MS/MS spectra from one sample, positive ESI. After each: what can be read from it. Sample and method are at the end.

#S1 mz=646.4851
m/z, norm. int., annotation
121.064, 41, C8H9O+
131.069, 4, C6H11O3+
133.085, 100, 
147.080, 19, C10H11O+
149.095, 7, C10H13O+
163.111, 7, C11H15O+
165.090, 32, C10H13O2+
177.111, 14, 
184.073, 6, 
191.106, 4, C12H15O2+
209.116, 11, C12H17O3+
247.204, 68, C17H27O+
273.221, 4, C19H29O+
291.230, 77, C19H31O2+
Assignment: C35H68NO9+; most likely C35H64O9 as [M+NH4]+. No structure assigned. Estimated probability 0.92. Elutes at 19.1 min.
Ranked candidates for C35H64O9 [M+NH4]+: 0.08 CCCCCCCCCc1ccc(OCCOCCOCCOCCOCCOCCOCCOCCOCCCC)cc1 | 0.06 CCCCCCCCCc1ccc(OCCOCCOCCOCCOCCOCCOCCOCCOC(C)(C)C)cc1 (in silico) | 0.86 not listed

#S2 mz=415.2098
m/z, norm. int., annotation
107.049, 83, C7H7O+
119.085, 100, C9H11+
159.080, 9, C11H11O+
309.132, 7, C16H21O6+
Assignment: C24H31O6+; most likely C24H30O6 as [M+H]+. No structure assigned. Estimated probability 0.96. Elutes at 19.4 min.
Ranked candidates for C24H30O6 [M+H]+: 0.08 Dimethyldibenzylidene sorbitol, Cc1ccc(C2OC3COC(c4ccc(C)c(C)c4)OC3C(C(O)CO)O2)cc1C | 0.04 Cc1ccc(C2OC3COC(c4ccc(C)cc4C)OC3C(C(O)CO)O2)c(C)c1 | 0.88 not listed

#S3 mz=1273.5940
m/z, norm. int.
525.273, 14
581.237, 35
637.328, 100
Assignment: Not annotated. Elutes at 19.6 min.

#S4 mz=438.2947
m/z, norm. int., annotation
266.283, 100, C18H36N+
284.294, 44, C18H38NO+
364.260, 11, C18H39NO4P+ (loss of C3H6O2)
420.285, 18, C21H43NO5P+ (loss of H2O)
438.296, 11, C21H45NO6P+ (precursor)
Assignment: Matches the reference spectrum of LPE O-16:1: C21H44NO6P, ion [M+H]+. Double-bond position and branching are not determined. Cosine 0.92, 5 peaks. Elutes at 19.8 min.

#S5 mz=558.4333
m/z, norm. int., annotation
121.064, 41, C8H9O+
133.085, 100, 
147.080, 11, C10H11O+
165.090, 68, C10H13O2+
177.111, 24, 
209.116, 29, C12H17O3+
247.204, 38, C17H27O+
271.152, 9, C14H23O5+
291.230, 73, C19H31O2+
315.179, 8, C16H27O6+
335.256, 6, 
359.204, 54, C18H31O7+
485.345, 10, C27H49O7+ (loss of C4H11N)
Assignment: C31H60NO7+; most likely C31H56O7 as [M+NH4]+. No structure assigned. Estimated probability 0.94. Elutes at 20.2 min.

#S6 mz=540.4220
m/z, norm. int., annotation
109.101, 2, C8H13+
133.085, 2, 
139.075, 2, C8H11O2+
151.147, 2, C11H19+
195.137, 43, C12H19O2+
281.173, 21, C16H25O4+
358.220, 6, C18H32NO6+
492.403, 3, C30H54NO4+ (loss of CH4O2)
540.423, 100, C31H58NO6+ (precursor)
Assignment: Ion formula probably C31H58NO6+. Estimated probability 0.67. Elutes at 20.4 min.

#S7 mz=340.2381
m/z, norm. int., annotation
121.064, 6, C8H9O+
149.095, 28, C10H13O+
161.095, 25, C11H13O+
164.119, 82, C11H16O+•
176.119, 6, 
177.127, 100, C12H17O+
228.114, 13, C15H16O2+•
269.153, 13, C18H21O2+ (loss of C5H11)
283.168, 6, C19H23O2+ (loss of C4H9)
284.176, 44, C19H24O2+•
340.238, 12, C23H32O2+ (precursor)
Assignment: C23H32O2, seen as [M]+. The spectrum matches 2,2`-Methylenebis(6-tert-butyl-p-cresol), Cc1cc(Cc2cc(C)cc(C(C)(C)C)c2O)c(O)c(C(C)(C)C)c1 (MSI level 2). Elutes at 21.4 min.

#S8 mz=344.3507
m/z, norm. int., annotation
94.901, 5, 
270.278, 15, C17H36NO+ (loss of C4H10O)
287.062, 5, 
288.288, 100, C17H38NO2+ (loss of C4H8)
344.350, 19, C21H46NO2+ (precursor)
Assignment: Composition C21H46NO2+; not identified further. Estimated probability 0.91. Elutes at 21.8 min.
Ranked candidates: 0.06 1-butoxy-3-(tetradecylamino)propan-2-ol, CCCCCCCCCCCCCCNCC(O)COCCCC as [M+H]+ | 0.04 Heneicosanoic acid, CCCCCCCCCCCCCCCCCCCCC(=O)O as [M+NH4]+ | 0.90 not listed

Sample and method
Organism or sample type: Homo sapiens
Instrument: LTQ Orbitrap Velos
Preparation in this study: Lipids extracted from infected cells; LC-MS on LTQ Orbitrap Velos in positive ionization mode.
Strain: 2B4
Time: 48 h post-infection
Treatment: icSARS-CoV infection
Dose: MOI 5
Material: cells
Method: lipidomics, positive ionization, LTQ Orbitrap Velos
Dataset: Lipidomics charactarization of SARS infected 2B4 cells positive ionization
